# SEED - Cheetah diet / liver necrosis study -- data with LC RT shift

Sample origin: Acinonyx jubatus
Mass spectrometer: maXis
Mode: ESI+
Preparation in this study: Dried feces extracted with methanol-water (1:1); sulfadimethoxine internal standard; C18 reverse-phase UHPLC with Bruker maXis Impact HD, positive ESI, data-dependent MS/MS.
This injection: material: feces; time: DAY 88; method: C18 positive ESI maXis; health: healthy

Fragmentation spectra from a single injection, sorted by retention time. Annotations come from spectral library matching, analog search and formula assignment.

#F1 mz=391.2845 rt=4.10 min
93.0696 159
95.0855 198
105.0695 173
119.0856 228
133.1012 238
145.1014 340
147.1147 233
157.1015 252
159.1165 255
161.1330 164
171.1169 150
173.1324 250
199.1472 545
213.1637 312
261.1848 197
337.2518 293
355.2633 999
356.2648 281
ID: Ion C24H39O4+, likely [M+H]+ of C24H38O4; structure open. Likely class: Steroids and steroid derivatives.
Candidates, with the chance of each: 0.16 CC(CCC(=O)O)C1CCC2C3CC(=O)C4CC(O)CCC4(C)C3CCC12C as [M+H]+; 0.06 3beta,7beta-Dihydroxychol-5-en-24-oic Acid, CC(CCC(=O)O)C1CCC2C3C(O)C=C4CC(O)CCC4(C)C3CCC12C as [M+H]+; 0.04 Muricholic acid, CC(CCC(=O)O)C1CCC2C3C(O)C(O)C4CC(O)CCC4(C)C3CCC12C as [M+H-H2O]+; 0.04 12alpha-hydroxy-3-oxo-5beta-cholan-24-oate, CC(CCC(=O)O)C1CCC2C3CCC4CC(=O)CCC4(C)C3CC(O)C12C as [M+H]+; 0.70 other
Peaks: 93.0696 C7H9+; 95.0855 C7H11+; 105.0695 C8H9+; 119.0856 C9H11+; 133.1012 C10H13+; 145.1014 C11H13+; 157.1015 C12H13+; 159.1165 C12H15+; 161.1330 C12H17+; 171.1169 C13H15+; 173.1324 C13H17+; 199.1472 C15H19+; 213.1637 C16H21+; 261.1848 C17H25O2+; 337.2518 C24H33O+; 355.2633 C24H35O2+

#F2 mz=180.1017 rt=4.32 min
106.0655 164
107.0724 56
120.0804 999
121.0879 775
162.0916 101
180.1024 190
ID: Ion C10H14NO2+, likely [M+H]+ of C10H13NO2; structure open. Likely class: Pyridines and derivatives.
Peaks: 106.0655 C7H8N+; 120.0804 C8H10N+; 121.0879 C8H11N+•; 162.0916 C10H12NO+; 180.1024 C10H14NO2+ (precursor)

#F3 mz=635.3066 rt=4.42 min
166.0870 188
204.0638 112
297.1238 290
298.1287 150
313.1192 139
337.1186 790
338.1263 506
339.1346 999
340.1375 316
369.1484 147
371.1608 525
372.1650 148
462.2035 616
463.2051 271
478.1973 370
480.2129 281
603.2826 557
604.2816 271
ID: Ion C34H43N4O8+, likely [M+H]+ of C34H42N4O8; structure open. Likely class: Tetrapyrroles and derivatives.
Candidates for C34H42N4O8 [M+H]+, with the chance of each: 0.21 CCC1=C(C)C(Cc2[nH]c(C3c4[nH]c(CC5NC(=O)C(C)=C5CCO)c(C)c4C(=O)C3C(=O)OC)c(CCC(=O)O)c2C)NC1=O (in silico); 0.79 other
Peaks: 204.0638 C9H8N4O2+•; 297.1238 C17H17N2O3+; 298.1287 C14H20NO6+; 313.1192 C20H15N3O+•; 337.1186 C19H17N2O4+; 338.1263 C19H18N2O4+•; 339.1346 C19H19N2O4+; 369.1484 C25H21O3+; 371.1608 C20H23N2O5+; 462.2035 C28H30O6+•; 478.1973 C26H28N3O6+; 480.2129 C26H30N3O6+; 603.2826 C33H39N4O7+

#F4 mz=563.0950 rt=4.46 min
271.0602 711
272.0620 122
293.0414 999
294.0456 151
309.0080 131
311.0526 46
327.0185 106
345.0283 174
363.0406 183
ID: Ion formula C30H20NaO10+; adduct and structure open. Likely class: Isoflavonoids.
Peaks: 271.0602 C15H11O5+; 293.0414 C15H10NaO5+; 311.0526 C15H12NaO6+

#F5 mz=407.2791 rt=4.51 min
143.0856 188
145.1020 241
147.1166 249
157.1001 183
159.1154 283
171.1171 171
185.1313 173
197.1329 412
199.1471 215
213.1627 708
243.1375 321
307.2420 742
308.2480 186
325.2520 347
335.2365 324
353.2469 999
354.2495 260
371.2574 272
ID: 3-alpha-7-beta-12-keto, C24H38O5, [M+H]+, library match (level 2). SMILES CC(CCC(=O)O)C1CCC2C3C(O)CC4CC(O)CCC4(C)C3CC(=O)C12C. (Steroids and steroid derivatives).
Peaks: 143.0856 C11H11+; 147.1166 C11H15+; 157.1001 C12H13+; 171.1171 C13H15+; 185.1313 C14H17+; 197.1329 C15H17+; 199.1471 C15H19+; 213.1627 C16H21+; 307.2420 C23H31+; 325.2520 C23H33O+; 335.2365 C24H31O+; 353.2469 C24H33O2+; 371.2574 C24H35O3+

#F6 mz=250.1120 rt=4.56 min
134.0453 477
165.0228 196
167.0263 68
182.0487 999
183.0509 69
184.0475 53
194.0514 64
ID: Ion C11H16N5S+, likely [M+H]+ of C11H15N5S; structure open. Likely class: Imidazopyrimidines.
Candidates for C11H15N5S [M+H]+, with the chance of each: 0.34 N-(3-methylbut-2-enyl)-2-methylsulfanyl-7H-purin-6-amine, CSc1nc(NCC=C(C)C)c2[nH]cnc2n1; 0.66 other
Peaks: 134.0453 C5H4N5+; 165.0228 C6H5N4S+; 182.0487 C6H8N5S+

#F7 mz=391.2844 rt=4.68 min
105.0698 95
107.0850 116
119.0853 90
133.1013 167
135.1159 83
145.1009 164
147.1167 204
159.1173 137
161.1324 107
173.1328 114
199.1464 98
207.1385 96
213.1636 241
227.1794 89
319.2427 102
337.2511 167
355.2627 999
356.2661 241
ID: C24H40O5, seen as [M+H-H2O]+. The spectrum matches cholic acid, CC(CCC(=O)O)C1CCC2C3C(O)CC4CC(O)CCC4(C)C3CC(O)C12C (MSI level 2). Class: Lipids and lipid-like molecules / Steroids and steroid derivatives.
Peaks: 105.0698 C8H9+; 107.0850 C8H11+; 119.0853 C9H11+; 133.1013 C10H13+; 135.1159 C10H15+; 145.1009 C11H13+; 147.1167 C11H15+; 159.1173 C12H15+; 161.1324 C12H17+; 173.1328 C13H17+; 207.1385 C13H19O2+; 213.1636 C16H21+; 227.1794 C17H23+; 319.2427 C24H31+; 337.2511 C24H33O+; 355.2627 C24H35O2+

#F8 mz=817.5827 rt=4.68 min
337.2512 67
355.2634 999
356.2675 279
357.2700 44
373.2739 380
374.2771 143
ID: Ion formula C48H81O10+; adduct and structure open. Likely class: Steroids and steroid derivatives.
Candidates for C24H40O5 [2M+H]+, with the chance of each: 0.30 cholic acid, CC(CCC(=O)O)C1CCC2C3C(O)CC4CC(O)CCC4(C)C3CC(O)C12C; 0.70 other
Peaks: 337.2512 C24H33O+; 355.2634 C24H35O2+; 373.2739 C24H37O3+

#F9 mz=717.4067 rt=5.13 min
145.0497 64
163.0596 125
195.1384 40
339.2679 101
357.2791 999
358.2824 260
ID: Ion formula C36H61O14+; adduct and structure open. Likely class: Steroids and steroid derivatives.
Peaks: 145.0497 C6H9O4+; 163.0596 C6H11O5+; 195.1384 C12H19O2+; 339.2679 C24H35O+; 357.2791 C24H37O2+

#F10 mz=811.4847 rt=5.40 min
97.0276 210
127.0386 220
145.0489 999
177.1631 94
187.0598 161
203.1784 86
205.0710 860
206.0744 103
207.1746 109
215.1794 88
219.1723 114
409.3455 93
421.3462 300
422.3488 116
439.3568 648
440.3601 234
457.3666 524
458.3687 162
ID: Ion C43H71O14+, likely [M+H]+ of C43H70O14; structure open. Likely class: Prenol lipids.
Peaks: 97.0276 C5H5O2+; 127.0386 C6H7O3+; 145.0489 C6H9O4+; 177.1631 C13H21+; 187.0598 C8H11O5+; 203.1784 C15H23+; 205.0710 C8H13O6+; 207.1746 C14H23O+; 215.1794 C16H23+; 409.3455 C29H45O+; 421.3462 C30H45O+; 439.3568 C30H47O2+; 457.3666 C30H49O3+

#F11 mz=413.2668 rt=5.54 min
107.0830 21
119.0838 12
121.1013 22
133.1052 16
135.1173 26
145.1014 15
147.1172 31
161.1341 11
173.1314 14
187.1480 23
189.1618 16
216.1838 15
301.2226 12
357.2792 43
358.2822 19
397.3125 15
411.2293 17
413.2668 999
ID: Ion formula C24H38NaO4+; adduct and structure open. Likely class: Steroids and steroid derivatives.
Candidates for C24H38O4 [M+Na]+, with the chance of each: 0.27 Apocholic acid, CC(CCC(=O)O)C1CCC2=C3CCC4CC(O)CCC4(C)C3CC(O)C21C; 0.04 3beta,6beta-Dihydroxychol-4-en-24-oic Acid, CC(CCC(=O)O)C1CCC2C3CC(O)C4=CC(O)CCC4(C)C3CCC12C; 0.04 3beta,7alpha-Dihydroxychol-4-en-24-oic Acid, CC(CCC(=O)O)C1CCC2C3C(O)CC4=CC(O)CCC4(C)C3CCC12C; 0.65 other
Peaks: 121.1013 C9H13+; 135.1173 C10H15+; 145.1014 C11H13+; 147.1172 C11H15+; 173.1314 C13H17+; 187.1480 C14H19+; 413.2668 C24H38NaO4+ (precursor)

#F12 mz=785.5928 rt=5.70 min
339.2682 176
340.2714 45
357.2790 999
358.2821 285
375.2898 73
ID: Ion formula C48H81O8+; adduct and structure open. Likely class: Steroids and steroid derivatives.
Candidates for C24H40O4 [2M+H]+, with the chance of each: 0.30 Deoxycholic acid, CC(CCC(=O)O)C1CCC2C3CCC4CC(O)CCC4(C)C3CC(O)C12C; 0.13 ChenoDeoxyCholic acid, CC(CCC(=O)O)C1CCC2C3C(O)CC4CC(O)CCC4(C)C3CCC12C; 0.05 Hyodeoxycholic acid, CC(CCC(=O)O)C1CCC2C3CC(O)C4CC(O)CCC4(C)C3CCC12C; 0.04 CC(CCC(=O)O)C1CCC2C3CCC4CC(O)CCC4(C)C3C(O)CC12C; 0.03 1beta,3alpha-Dihydroxy-5beta-cholan-24-oic Acid, CC(CCC(=O)O)C1CCC2C3CCC4CC(O)CC(O)C4(C)C3CCC12C; 0.45 other
Peaks: 339.2682 C24H35O+; 357.2790 C24H37O2+; 375.2898 C24H39O3+

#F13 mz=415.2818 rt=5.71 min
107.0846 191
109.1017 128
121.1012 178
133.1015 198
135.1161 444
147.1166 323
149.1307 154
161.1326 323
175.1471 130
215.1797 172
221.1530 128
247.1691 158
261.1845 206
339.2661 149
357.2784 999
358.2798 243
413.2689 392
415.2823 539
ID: Putatively Deoxycholic acid (C24H40O4, [M+Na]+): CC(CCC(=O)O)C1CCC2C3CCC4CC(O)CCC4(C)C3CC(O)C12C The spectrum does not separate it from ChenoDeoxyCholic acid (CC(CCC(=O)O)C1CCC2C3C(O)CC4CC(O)CCC4(C)C3CCC12C). Class: Steroids and steroid derivatives.
Peaks: 107.0846 C8H11+; 109.1017 C8H13+; 121.1012 C9H13+; 133.1015 C10H13+; 135.1161 C10H15+; 147.1166 C11H15+; 161.1326 C12H17+; 175.1471 C13H19+; 215.1797 C16H23+; 221.1530 C14H21O2+; 247.1691 C16H23O2+; 261.1845 C17H25O2+; 339.2661 C22H36NaO+; 357.2784 C24H37O2+; 415.2823 C24H40NaO4+ (precursor)

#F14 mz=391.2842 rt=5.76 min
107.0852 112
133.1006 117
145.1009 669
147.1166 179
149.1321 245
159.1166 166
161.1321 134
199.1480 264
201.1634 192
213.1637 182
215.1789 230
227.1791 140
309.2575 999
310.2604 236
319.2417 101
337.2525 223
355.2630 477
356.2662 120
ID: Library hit: 12-Ketolithocholic acid; C24H38O4; [M+H]+; CC(CCC(=O)O)C1CCC2C3CCC4CC(O)CCC4(C)C3CC(=O)C12C. (Steroids and steroid derivatives).
Peaks: 107.0852 C8H11+; 133.1006 C10H13+; 145.1009 C11H13+; 147.1166 C11H15+; 149.1321 C11H17+; 159.1166 C12H15+; 161.1321 C12H17+; 199.1480 C15H19+; 201.1634 C15H21+; 213.1637 C16H21+; 215.1789 C16H23+; 227.1791 C17H23+; 309.2575 C23H33+; 319.2417 C24H31+; 337.2525 C24H33O+; 355.2630 C24H35O2+

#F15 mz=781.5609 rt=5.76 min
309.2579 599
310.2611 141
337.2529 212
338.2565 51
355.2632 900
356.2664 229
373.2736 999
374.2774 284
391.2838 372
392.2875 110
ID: Ion formula C48H77O8+; adduct and structure open. Likely class: Steroids and steroid derivatives.
Peaks: 309.2579 C23H33+; 337.2529 C24H33O+; 355.2632 C24H35O2+; 373.2736 C24H37O3+; 391.2838 C24H39O4+

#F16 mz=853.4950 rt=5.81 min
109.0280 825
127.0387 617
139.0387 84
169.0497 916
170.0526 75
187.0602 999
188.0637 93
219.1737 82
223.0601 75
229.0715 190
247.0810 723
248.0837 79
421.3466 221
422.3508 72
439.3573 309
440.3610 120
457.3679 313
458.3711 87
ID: Ion C45H73O15+, likely [M+H]+ of C45H72O15; structure open.
Peaks: 109.0280 C6H5O2+; 127.0387 C6H7O3+; 139.0387 C7H7O3+; 169.0497 C8H9O4+; 187.0602 C8H11O5+; 219.1737 C15H23O+; 223.0601 C11H11O5+; 247.0810 C10H15O7+; 421.3466 C30H45O+; 439.3573 C30H47O2+; 457.3679 C30H49O3+

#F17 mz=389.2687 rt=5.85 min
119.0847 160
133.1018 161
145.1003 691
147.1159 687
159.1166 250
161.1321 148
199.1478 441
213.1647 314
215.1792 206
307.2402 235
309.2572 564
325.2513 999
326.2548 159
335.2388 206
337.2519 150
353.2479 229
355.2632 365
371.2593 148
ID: Ion formula C24H37O4+; adduct and structure open. Likely class: Steroids and steroid derivatives.
Peaks: 119.0847 C9H11+; 133.1018 C10H13+; 145.1003 C11H13+; 147.1159 C11H15+; 159.1166 C12H15+; 161.1321 C12H17+; 199.1478 C15H19+; 215.1792 C16H23+; 307.2402 C23H31+; 309.2572 C23H33+; 325.2513 C23H33O+; 353.2479 C24H33O2+

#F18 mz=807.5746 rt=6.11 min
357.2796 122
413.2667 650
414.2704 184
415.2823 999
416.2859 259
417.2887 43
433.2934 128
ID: Ion formula C48H80NaO8+; adduct and structure open. Likely class: Steroids and steroid derivatives.
Peaks: 357.2796 C24H37O2+

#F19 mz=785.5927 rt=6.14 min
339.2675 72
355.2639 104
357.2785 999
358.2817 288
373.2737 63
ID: Ion formula C48H81O8+; adduct and structure open. Likely class: Steroids and steroid derivatives.
Peaks: 339.2675 C24H35O+; 355.2639 C24H35O2+; 357.2785 C24H37O2+; 373.2737 C24H37O3+

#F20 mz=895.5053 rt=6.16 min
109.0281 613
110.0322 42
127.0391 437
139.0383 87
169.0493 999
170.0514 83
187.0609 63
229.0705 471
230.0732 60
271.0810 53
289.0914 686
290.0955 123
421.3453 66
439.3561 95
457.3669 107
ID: Ion formula C47H75O16+; adduct and structure open. Likely class: Prenol lipids.
Peaks: 109.0281 C6H5O2+; 127.0391 C6H7O3+; 139.0383 C7H7O3+; 169.0493 C8H9O4+; 229.0705 C10H13O6+; 271.0810 C12H15O7+; 289.0914 C12H17O8+; 421.3453 C30H45O+; 439.3561 C30H47O2+; 457.3669 C30H49O3+

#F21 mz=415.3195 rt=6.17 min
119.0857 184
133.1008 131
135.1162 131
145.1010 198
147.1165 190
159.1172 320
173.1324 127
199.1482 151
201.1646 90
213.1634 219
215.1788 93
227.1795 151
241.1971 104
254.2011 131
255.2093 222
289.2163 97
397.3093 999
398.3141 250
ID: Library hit: trihydroxycholestanoic acid; C27H46O5; [M+H-2H2O]+; CC(CCCC(C)C1CCC2C3C(O)CC4CC(O)CCC4(C)C3CC(O)C12C)C(=O)O. No standard was run, so an isomer is possible. Class: Lipids and lipid-like molecules / Steroids and steroid derivatives.
Peaks: 119.0857 C9H11+; 133.1008 C10H13+; 135.1162 C10H15+; 145.1010 C11H13+; 147.1165 C11H15+; 159.1172 C12H15+; 173.1324 C13H17+; 199.1482 C15H19+; 213.1634 C16H21+; 215.1788 C16H23+; 227.1795 C17H23+; 255.2093 C19H27+; 289.2163 C19H29O2+; 397.3093 C27H41O2+

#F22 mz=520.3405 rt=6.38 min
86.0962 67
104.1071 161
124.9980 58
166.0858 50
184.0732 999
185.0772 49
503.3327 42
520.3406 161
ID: Fragments are those of a lysophosphatidylcholine. Mass fits LPC 18:2, C26H50NO7P, as [M+H]+.
Peaks: 86.0962 C5H12N+; 104.1071 C5H14NO+; 166.0858 C9H12NO2+; 184.0732 C5H15NO4P+; 520.3406 C26H51NO7P+ (precursor)

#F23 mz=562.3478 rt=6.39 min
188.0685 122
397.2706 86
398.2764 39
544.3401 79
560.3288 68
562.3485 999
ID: Phe-DCA, CC(CCC(=O)NC(Cc1ccccc1)C(=O)O)C1CCC2C3CCC4CC(O)CCC4(C)C3CC(O)C12C or a close isomer (C33H49NO5, [M+Na]+). Likely class: Steroids and steroid derivatives.
Candidates for C33H49NO5 [M+Na]+, with the chance of each: 0.18 Phe-DCA, CC(CCC(=O)NC(Cc1ccccc1)C(=O)O)C1CCC2C3CCC4CC(O)CCC4(C)C3CC(O)C12C; 0.04 Phenylalanine conjugated chenodeoxycholic acid, CC(CCC(=O)NC(Cc1ccccc1)C(=O)O)C1CCC2C3C(O)CC4CC(O)CCC4(C)C3CCC12C; 0.04 CC(CCC(=O)NC(Cc1ccccc1)C(=O)O)C1CCC2C3C(O)CC4CCCCC4(C)C3CC(O)C12C (in silico); 0.74 other
Peaks: 188.0685 C9H11NNaO2+; 397.2706 C24H38NaO3+; 544.3401 C33H47NNaO4+; 562.3485 C33H49NNaO5+ (precursor)

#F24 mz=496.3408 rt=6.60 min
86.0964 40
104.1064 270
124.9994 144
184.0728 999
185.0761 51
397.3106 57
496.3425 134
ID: LPC 16:0, C24H50NO7P, [M+H]+; lysophosphatidylcholine by its class-specific fragments. Branching and the place of the chain on the backbone are not determined.
Peaks: 86.0964 C5H12N+; 104.1064 C5H14NO+; 124.9994 C2H6O4P+; 184.0728 C5H15NO4P+; 496.3425 C24H51NO7P+ (precursor)

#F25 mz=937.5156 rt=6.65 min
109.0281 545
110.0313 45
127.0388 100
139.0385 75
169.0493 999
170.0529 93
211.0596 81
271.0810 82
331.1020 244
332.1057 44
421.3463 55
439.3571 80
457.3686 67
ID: Ion formula C49H77O17+; adduct and structure open. Likely class: Prenol lipids.
Peaks: 109.0281 C6H5O2+; 127.0388 C6H7O3+; 139.0385 C7H7O3+; 169.0493 C8H9O4+; 211.0596 C10H11O5+; 271.0810 C12H15O7+; 331.1020 C14H19O9+; 421.3463 C30H45O+; 439.3571 C30H47O2+; 457.3686 C30H49O3+

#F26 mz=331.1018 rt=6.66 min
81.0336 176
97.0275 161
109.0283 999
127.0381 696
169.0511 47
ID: Ion formula C14H19O9+; adduct and structure open. Likely class: Carboxylic acids and derivatives.
Candidates for C14H20O10 [M+H-H2O]+, with the chance of each: 0.18 CC(=O)OCC1OC(O)C(OC(C)=O)C(OC(C)=O)C1OC(C)=O; 0.82 other
Peaks: 81.0336 C5H5O+; 97.0275 C5H5O2+; 109.0283 C6H5O2+; 127.0381 C6H7O3+

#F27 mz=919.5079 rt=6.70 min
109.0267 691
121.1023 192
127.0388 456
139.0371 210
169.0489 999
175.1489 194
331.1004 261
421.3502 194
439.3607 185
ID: Ion formula C49H75O16+; adduct and structure open.
Peaks: 127.0388 C6H7O3+; 169.0489 C8H9O4+; 331.1004 C14H19O9+; 421.3502 C23H49O6+

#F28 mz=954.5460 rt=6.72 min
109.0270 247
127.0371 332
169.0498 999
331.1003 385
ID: Ion C49H80NO17+, likely [M+NH4]+ of C49H76O17; structure open.
Peaks: 169.0498 C8H9O4+; 331.1003 C14H19O9+

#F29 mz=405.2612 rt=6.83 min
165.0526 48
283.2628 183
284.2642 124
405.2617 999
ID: Ion formula C22H38NaO5+; adduct and structure open.
Candidates for C22H38O5 [M+Na]+, with the chance of each: 0.15 misoprostol, CCCCC(C)(O)CC=CC1C(O)CC(=O)C1CCCCCCC(=O)OC; 0.85 other
Peaks: 165.0526 C7H10NaO3+; 283.2628 C18H35O2+; 405.2617 C22H38NaO5+ (precursor)
